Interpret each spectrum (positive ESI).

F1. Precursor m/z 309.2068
193.1232:100[C12H17O2+] 165.0920:90[C10H13O2+] 175.1133:14[C12H15O+] 194.1260:12 123.0433:11[C7H7O2+] 179.1046:8[C11H15O2+] 185.0399:8 221.1181:8[C13H17O3+ loss of C5H12O] 291.1942:7[C18H27O3+ loss of H2O] 219.1750:7[C15H23O+ loss of C3H6O3] 181.1221:6[C11H17O2+] 115.0396:6[C5H7O3+] 263.1991:5[C17H27O2+ loss of CH2O2] 151.1097:5 166.0948:5 268.2980:4 133.1059:4 147.1185:4[C11H15+] 151.0733:4 95.0904:4 179.1399:3 196.1137:3 119.0844:3 209.1167:3 177.1275:3 262.1979:3 148.1307:3 195.1263:3 115.8397:3 249.1500:3 153.1440:2 289.1152:2 176.1109:2 147.0806:2 293.2453:2 168.1414:2
Annotation: Ion C18H29O4+, likely [M+H]+ of C18H28O4; structure open. Estimated probability 0.74. RT = 11.1 min

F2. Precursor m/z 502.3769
121.0654:100[C8H9O+] 247.2030:98[C17H27O+] 291.2310:45 359.2018:36 165.0895:34[C10H13O2+] 177.1095:28 209.1173:26[C12H17O3+] 292.2362:25 133.0855:24 485.3400:19 248.2108:18 177.1338:16 163.1135:14[C11H15O+] 499.2969:13 360.2039:12 461.2785:10 207.1394:9[C13H19O2+] 149.0996:9 159.1142:9 499.1723:9 179.1073:9[C11H15O2+] 486.3459:9 122.0672:8 117.0953:8 193.1235:8[C12H17O2+] 109.1019:8[C8H13+] 147.0821:8[C10H11O+] 247.2460:8 173.1311:7[C13H17+] 181.0600:7 191.1485:6 293.2428:6 315.1725:6 177.1600:6 462.2751:6 301.1848:6
Annotation: Ion C27H52NO7+, likely [M+NH4]+ of C27H48O7; structure open. Class: Benzene and substituted derivatives. Estimated probability 0.93. RT = 11.6 min.
Ranked candidates for C27H48O7 [M+NH4]+: 24% CCCCCCC(C)(C)c1ccc(OCCOCCOCCOCCOCCOCCO)cc1 | 22% CCCCCCCCCc1ccc(OCCOCCOCCOCCOCCOCCO)cc1 | 4% CCCCCCCCCc1ccccc1OCCOCCOCCOCCOCCOCCO | 50% something else

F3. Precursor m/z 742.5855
262.2548:100[C18H32N+] 544.5085:21[C36H66NO2+] 263.2574:19 562.5211:16[C36H68NO3+] 280.2604:15[C18H34NO+] 233.2248:12[C17H29+] 724.5701:11[C42H78NO8+ loss of H2O] 532.5065:11[C35H66NO2+] 545.5123:8 300.2827:7 250.2511:7[C17H32N+] 563.5279:6 546.5242:6[C36H68NO2+] 245.2297:6 216.9185:5 547.5277:4 282.2773:4 119.0841:3 264.2669:3 533.5036:3 554.2749:3 247.2399:3 344.0203:3 139.0762:3 632.8529:3 103.1217:2 119.1223:2 135.1183:2 145.0484:2 398.0221:2 357.1622:2 548.5411:2 614.6533:2 160.1334:2 320.9013:2 347.2454:2
Annotation: Ion C42H80NO9+, likely [M+H]+ of C42H79NO9; structure open. Class: Sphingolipids. Estimated probability 0.96. RT = 14.3 min

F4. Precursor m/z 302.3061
302.3051:100[C18H40NO2+ (precursor)] 284.2975:13[C18H38NO+ loss of H2O] 106.0856:7[C4H12NO2+] 258.2751:3 269.0773:2 155.0433:2 102.0906:2[C5H12NO+] 230.0140:1 245.1255:1 148.0823:1 165.0076:1 200.0451:1 257.0032:1 229.0906:1 255.1102:1 291.1151:1 239.1308:1 246.8907:1 285.3032:1 182.0788:1 286.1936:1 273.1030:1 288.1515:1 237.1572:1 286.0807:1 157.0632:1 150.9789:1 241.1422:1 248.0472:1 230.1647:1 240.2630:1 119.0841:1 162.1284:1 204.0600:1
Annotation: Composition C18H40NO2+; not identified further. Estimated probability 0.97. RT = 9.7 min

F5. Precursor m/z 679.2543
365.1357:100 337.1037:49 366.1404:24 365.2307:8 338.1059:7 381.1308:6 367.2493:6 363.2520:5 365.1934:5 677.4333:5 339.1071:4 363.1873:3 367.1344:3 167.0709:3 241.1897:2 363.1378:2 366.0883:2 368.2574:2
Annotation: No confident match or formula. RT = 10.9 min

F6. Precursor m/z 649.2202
163.0590:100[C6H11O5+] 337.1022:75 145.0489:55[C6H9O4+] 127.0369:17 272.0633:14 181.0656:11[C13H9O+] 97.0386:9 163.1518:8 109.0259:8 99.0468:7 203.9621:7 147.0913:7 306.0114:7 439.0615:7[C11H19O18+] 365.1212:7 379.8510:6 270.0288:6 146.0525:6 115.0410:6 222.9834:6 271.0753:6[C19H11O2+] 149.0591:6[C9H9O2+] 281.0598:6 158.9749:6 227.9697:6 341.0363:5[C10H13O13+] 300.0301:5 277.0039:5[C5H9O13+] 338.1101:5 317.0371:5[C8H13O13+] 464.9605:5 437.0595:5 363.0734:4[C10H19O14+] 385.9331:4 367.1171:4 507.3107:4
Annotation: Composition C24H41O20+; not identified further. Class: Organooxygen compounds. Estimated probability 0.98. RT = 1.3 min

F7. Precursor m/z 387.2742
205.1307:100[C10H18N2NaO+] 178.1207:27 206.1316:11 196.1322:5 179.1224:4 223.1433:3
Annotation: Composition C20H36N4NaO2+; not identified further. Estimated probability 0.98. RT = 9.6 min

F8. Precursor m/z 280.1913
224.1280:100[C12H18NO3+ loss of C4H8] 280.1899:68[C16H26NO3+ (precursor)] 149.0229:59[C8H5O3+] 225.1306:15 195.0899:13 150.0262:6 150.0919:5[C9H12NO+] 194.0787:5 152.1072:4[C9H14NO+] 121.0288:3 178.1234:3 250.1412:3 137.0963:2
Annotation: Composition C16H26NO3+; not identified further. Estimated probability 0.99. RT = 11.4 min

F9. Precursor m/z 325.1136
127.0401:100[C6H7O3+] 145.0490:61[C6H9O4+] 97.0277:41[C5H5O2+] 169.0495:16[C8H9O4+] 166.9436:15 174.9643:13 151.0377:12[C8H7O3+] 115.0368:11 109.0300:11[C6H5O2+] 204.9822:10 173.9560:8 183.0004:8 238.9726:7 323.2285:7 107.0497:7[C7H7O+] 188.9593:7 164.9478:7 222.9794:7 205.9793:7 104.9649:7 186.9631:7 101.0253:6 182.9649:6 135.0481:6 248.9732:6 242.9272:6 285.0591:6 242.0776:5 219.9811:5 241.0736:5[C11H13O6+ loss of CH8O4] 202.9254:5 231.9765:5 203.9708:5 244.9746:5 176.0398:5 223.0584:5[C11H11O5+]
Annotation: Composition C12H21O10+; not identified further. Estimated probability 0.99. RT = 1.2 min

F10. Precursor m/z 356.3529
356.3525:100[C22H46NO2+ (precursor)] 338.3422:11[C22H44NO+ loss of H2O] 106.0875:5[C4H12NO2+] 339.3461:3 312.3293:3[C20H42NO+ loss of C2H4O] 102.0935:2 97.0998:2[C7H13+] 95.0885:1 149.0611:1 133.0993:1[C10H13+] 231.1466:1 161.1362:1 122.1015:1 121.1023:1[C9H13+] 209.0167:1 123.0132:1 311.1526:1 150.1002:1 269.0652:1 119.0509:1 313.3371:1 276.0321:1 147.1171:1[C11H15+] 129.0675:1 130.1238:1[C7H16NO+] 132.0828:1 281.1102:1 151.0812:1 300.7935:1 208.0881:1 294.1442:1 338.2979:1 109.1015:1[C8H13+] 123.0596:1 225.1237:1 189.0371:1
Annotation: Composition C22H46NO2+; not identified further. Estimated probability 0.93. RT = 10.1 min

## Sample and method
Study organism: Colostethus panamansis
Acquired on: maXis
Extract: ethyl acetate
Medium: R2A broth
Setting: ventral skin
Data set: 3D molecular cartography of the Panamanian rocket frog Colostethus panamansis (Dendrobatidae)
